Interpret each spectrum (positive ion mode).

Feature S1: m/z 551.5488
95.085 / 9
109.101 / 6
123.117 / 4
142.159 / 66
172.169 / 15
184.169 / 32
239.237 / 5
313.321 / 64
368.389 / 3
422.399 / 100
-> Fragments: 422.399 C27H52NO2+, 313.321 C19H41N2O+, 184.169 C11H22NO+, 142.159 C9H20N+. Likely formula C35H70N2O2 ([M+H]+, ion C35H71N2O2+). Likely class: Fatty Acyls. Confidence 0.99. tR 56.5 min.

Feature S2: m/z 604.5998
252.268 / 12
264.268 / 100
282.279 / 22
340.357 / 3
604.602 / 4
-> Fragments: 282.279 C18H36NO+, 264.268 C18H34N+, 252.268 C17H34N+. Composition C40H78NO2+; not identified further. Likely class: Sphingolipids. Confidence 1.00. tR 61.0 min.

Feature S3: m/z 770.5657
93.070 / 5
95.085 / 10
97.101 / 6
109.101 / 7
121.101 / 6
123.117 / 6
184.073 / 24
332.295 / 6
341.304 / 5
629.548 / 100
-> Composition C43H81NO8P+; not identified further. Confidence 1.00. tR 57.4 min.

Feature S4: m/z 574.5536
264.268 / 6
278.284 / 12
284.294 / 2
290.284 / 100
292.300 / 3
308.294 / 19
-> Composition C38H72NO2+; not identified further. Confidence 0.99. tR 58.8 min.

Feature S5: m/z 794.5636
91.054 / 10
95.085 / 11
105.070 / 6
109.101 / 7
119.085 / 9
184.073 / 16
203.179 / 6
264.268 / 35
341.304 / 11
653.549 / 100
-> Composition C45H81NO8P+; not identified further. Likely class: Glycerophospholipids. Confidence 1.00. tR 57.5 min.

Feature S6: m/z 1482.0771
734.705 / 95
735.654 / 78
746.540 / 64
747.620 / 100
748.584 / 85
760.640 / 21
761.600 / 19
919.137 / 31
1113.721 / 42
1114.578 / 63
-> Unassigned. tR 53.9 min.

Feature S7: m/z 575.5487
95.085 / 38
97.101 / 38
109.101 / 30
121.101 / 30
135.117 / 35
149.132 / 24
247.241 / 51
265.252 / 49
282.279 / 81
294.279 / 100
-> Likely formula C37H70N2O2 ([M+H]+, ion C37H71N2O2+). Confidence 0.96. tR 59.8 min.
Chance of each structure for C37H70N2O2 [M+H]+: 0.43 N-[[[(E)-octadec-9-enoyl]amino]methyl]octadec-9-enamide, CCCCCCCCC=CCCCCCCCC(=O)NCNC(=O)CCCCCCCC=CCCCCCCCC; 0.57 not listed

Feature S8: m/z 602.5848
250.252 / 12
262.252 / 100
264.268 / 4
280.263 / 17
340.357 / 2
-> Composition C40H76NO2+; not identified further. Likely class: Fatty Acyls. Confidence 1.00. tR 62.0 min.

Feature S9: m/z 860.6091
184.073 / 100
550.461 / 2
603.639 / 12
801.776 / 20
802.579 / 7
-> PC 42:7, C50H86NO8P, [M+H]+; phosphatidylcholine by its class-specific fragments. tR 54.7 min.

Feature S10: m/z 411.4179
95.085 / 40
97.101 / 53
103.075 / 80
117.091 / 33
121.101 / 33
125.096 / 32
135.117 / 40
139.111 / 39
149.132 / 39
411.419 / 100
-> Composition C27H55O2+; not identified further. Likely class: Fatty Acyls. Confidence 0.91. tR 62.5 min.

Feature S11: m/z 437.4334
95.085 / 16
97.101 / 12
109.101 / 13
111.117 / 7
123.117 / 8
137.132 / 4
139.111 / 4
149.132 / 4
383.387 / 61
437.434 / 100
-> Tentative composition C29H57O2+. This ion alone may not settle the call. Confidence 0.58. tR 59.3 min.

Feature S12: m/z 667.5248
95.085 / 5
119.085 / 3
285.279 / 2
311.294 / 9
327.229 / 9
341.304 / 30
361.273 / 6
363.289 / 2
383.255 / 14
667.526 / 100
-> Main product ions: 383.255 C23H36NaO3+, 341.304 C21H41O3+, 327.229 C20H32NaO2+, 311.294 C20H39O2+. Tentative composition C41H72NaO5+. tR 61.4 min.

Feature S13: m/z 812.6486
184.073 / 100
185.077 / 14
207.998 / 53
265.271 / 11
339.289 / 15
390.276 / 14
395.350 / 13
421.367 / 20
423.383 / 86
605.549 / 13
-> Fragments: 423.383 C27H51O3+, 421.367 C27H49O3+, 339.289 C21H39O3+, 184.073 C5H15NO4P+. Composition C47H91NO7P+; not identified further. Likely class: Glycerophospholipids. Confidence 0.97. tR 64.5 min.

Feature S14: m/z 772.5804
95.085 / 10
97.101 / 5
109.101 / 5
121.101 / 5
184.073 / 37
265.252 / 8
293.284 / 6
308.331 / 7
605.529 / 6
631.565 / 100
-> Composition C43H83NO8P+; not identified further. Likely class: Glycerophospholipids. Confidence 1.00. tR 58.5 min.

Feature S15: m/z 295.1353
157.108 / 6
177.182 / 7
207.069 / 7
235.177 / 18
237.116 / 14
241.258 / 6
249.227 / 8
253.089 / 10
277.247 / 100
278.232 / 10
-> No confident match or formula. tR 78.2 min.

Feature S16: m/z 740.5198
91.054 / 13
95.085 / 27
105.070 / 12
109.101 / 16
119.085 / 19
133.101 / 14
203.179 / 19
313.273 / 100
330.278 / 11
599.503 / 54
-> Lipid PE 36:4 (C41H74NO8P, [M+H]+); chains and positions are not fixed. Confidence 0.99. tR 53.6 min.

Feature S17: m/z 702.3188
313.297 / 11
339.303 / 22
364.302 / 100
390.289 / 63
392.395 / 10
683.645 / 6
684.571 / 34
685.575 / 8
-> Unknown. tR 59.1 min.

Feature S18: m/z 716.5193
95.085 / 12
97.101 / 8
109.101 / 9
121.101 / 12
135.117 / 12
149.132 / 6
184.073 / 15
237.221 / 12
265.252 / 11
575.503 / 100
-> Assigned ions: 575.503 C37H67O4+, 237.221 C16H29O+, 184.073 C5H15NO4P+, 135.117 C10H15+, 121.101 C9H13+, 95.085 C7H11+. Composition C39H75NO8P+; not identified further. Likely class: Glycerophospholipids. Confidence 1.00. tR 52.6 min.

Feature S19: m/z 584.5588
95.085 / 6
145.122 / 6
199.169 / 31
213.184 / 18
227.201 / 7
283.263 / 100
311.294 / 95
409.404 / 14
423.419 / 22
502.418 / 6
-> Likely formula C36H70O4 ([M+NH4]+, ion C36H74NO4+). Confidence 0.95. tR 66.6 min.

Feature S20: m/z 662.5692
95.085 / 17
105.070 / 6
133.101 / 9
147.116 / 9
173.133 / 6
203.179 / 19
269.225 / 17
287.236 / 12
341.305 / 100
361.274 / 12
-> Assigned ions: 361.274 C23H37O3+, 341.305 C21H41O3+, 287.236 C20H31O+, 203.179 C15H23+, 133.101 C10H13+, 95.085 C7H11+. Level 3: C41H72O5 | [M+NH4]+ | DG 18:0_20:4 or isomer. tR 61.8 min.

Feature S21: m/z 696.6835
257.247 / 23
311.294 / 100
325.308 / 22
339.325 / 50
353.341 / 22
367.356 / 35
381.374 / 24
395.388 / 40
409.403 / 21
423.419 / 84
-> Likely formula C44H86O4 ([M+NH4]+, ion C44H90NO4+). Confidence 0.95. tR 71.1 min.

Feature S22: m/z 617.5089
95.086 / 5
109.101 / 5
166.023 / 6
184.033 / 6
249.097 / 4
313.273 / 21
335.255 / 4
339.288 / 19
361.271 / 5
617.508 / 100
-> Likely formula C37H70O5 ([M+Na]+, ion C37H70NaO5+). Confidence 0.96. tR 61.2 min.

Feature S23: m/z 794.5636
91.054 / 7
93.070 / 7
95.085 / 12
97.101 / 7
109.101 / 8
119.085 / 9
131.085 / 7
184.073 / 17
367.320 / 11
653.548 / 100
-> Main product ions: 367.320 C23H43O3+, 184.073 C5H15NO4P+, 95.085 C7H11+. Composition C45H81NO8P+; not identified further. Likely class: Glycerophospholipids. Confidence 1.00. tR 56.5 min.

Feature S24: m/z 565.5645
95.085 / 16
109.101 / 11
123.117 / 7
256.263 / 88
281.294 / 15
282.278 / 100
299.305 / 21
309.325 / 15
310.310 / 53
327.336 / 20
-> Assigned ions: 310.310 C20H40NO+, 299.305 C18H39N2O+, 282.278 C18H36NO+, 256.263 C16H34NO+. Likely formula C36H72N2O2 ([M+H]+, ion C36H73N2O2+). Likely class: Fatty Acyls. Confidence 0.99. tR 62.4 min.
Chance of each structure for C36H72N2O2 [M+H]+: 0.17 CCCCCCCCCCCCCCCCCC(=O)NC(C)NC(=O)CCCCCCCCCCCCCCC (in silico); 0.05 N-[1-(hexadecanoylamino)butyl]hexadecanamide, CCCCCCCCCCCCCCCC(=O)NC(CCC)NC(=O)CCCCCCCCCCCCCCC; 0.78 not listed

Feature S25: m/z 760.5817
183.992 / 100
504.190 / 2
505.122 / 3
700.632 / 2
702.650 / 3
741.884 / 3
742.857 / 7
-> Composition C42H83NO8P+; not identified further. Likely class: Glycerophospholipids. Confidence 0.92. tR 87.3 min.

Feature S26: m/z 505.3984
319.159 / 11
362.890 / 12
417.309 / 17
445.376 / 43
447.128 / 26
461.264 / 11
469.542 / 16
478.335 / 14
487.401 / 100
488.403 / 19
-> Not annotated. tR 80.5 min.

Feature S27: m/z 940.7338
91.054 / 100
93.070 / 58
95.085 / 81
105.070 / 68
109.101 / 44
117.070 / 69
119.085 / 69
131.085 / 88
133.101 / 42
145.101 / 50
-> Likely formula C61H94O6 ([M+NH4]+, ion C61H98NO6+). Likely class: Glycerolipids. Confidence 0.99. tR 68.1 min.

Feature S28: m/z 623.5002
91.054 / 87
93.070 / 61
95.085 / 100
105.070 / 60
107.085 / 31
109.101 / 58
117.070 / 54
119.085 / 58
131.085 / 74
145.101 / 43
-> Composition C41H67O4+; not identified further. Likely class: Glycerolipids. Confidence 0.98. tR 52.0 min.

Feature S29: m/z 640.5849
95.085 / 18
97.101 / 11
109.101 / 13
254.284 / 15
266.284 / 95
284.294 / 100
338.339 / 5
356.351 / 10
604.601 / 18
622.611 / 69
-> Composition C39H78NO5+; not identified further. Likely class: Glycerolipids. Confidence 0.98. tR 61.1 min.

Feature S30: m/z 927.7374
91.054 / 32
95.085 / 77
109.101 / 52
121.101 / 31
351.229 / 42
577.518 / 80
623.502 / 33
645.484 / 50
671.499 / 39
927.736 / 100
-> Fragments: 351.229 C22H32NaO2+, 109.101 C8H13+, 95.085 C7H11+. Tentative composition C59H100NaO6+. tR 70.3 min.

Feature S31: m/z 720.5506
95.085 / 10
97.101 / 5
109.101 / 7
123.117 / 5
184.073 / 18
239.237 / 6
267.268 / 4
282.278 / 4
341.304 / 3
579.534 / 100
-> Composition C39H79NO8P+; not identified further. Likely class: Glycerophospholipids. Confidence 1.00. tR 57.8 min.

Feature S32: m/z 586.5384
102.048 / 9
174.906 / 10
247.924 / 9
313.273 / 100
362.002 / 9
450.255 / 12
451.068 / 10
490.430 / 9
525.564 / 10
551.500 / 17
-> [M+NH4]+ of DG 16:0_16:0, C35H68O5 (rule-based lipid annotation). tR 60.6 min.

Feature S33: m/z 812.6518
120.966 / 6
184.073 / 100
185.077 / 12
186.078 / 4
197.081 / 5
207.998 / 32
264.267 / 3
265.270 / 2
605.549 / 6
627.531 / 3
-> Fragment formulas: 605.549 C39H73O4+, 184.073 C5H15NO4P+. Precursor ion composition C47H91NO7P+; no structure assigned. tR 67.1 min.

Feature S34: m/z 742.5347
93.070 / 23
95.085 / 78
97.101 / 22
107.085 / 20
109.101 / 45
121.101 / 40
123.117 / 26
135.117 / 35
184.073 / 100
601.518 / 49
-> Assigned ions: 601.518 C39H69O4+, 184.073 C5H15NO4P+, 95.085 C7H11+. Composition C41H77NO8P+; not identified further. Confidence 1.00. tR 53.8 min.

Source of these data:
Organism or sample type: Mus musculus
Instrument: LTQ Orbitrap Velos
Study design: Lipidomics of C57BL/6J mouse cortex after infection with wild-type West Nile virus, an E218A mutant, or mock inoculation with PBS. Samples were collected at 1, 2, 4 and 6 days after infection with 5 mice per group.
Run details: material: brain cortex; time: 2 days; extract: MPLEx chloroform/methanol, lipid phase; method: LC-MS/MS lipidomics, positive mode, C18 150 mm; treatment: mock (PBS); strain: C57BL/6J
Data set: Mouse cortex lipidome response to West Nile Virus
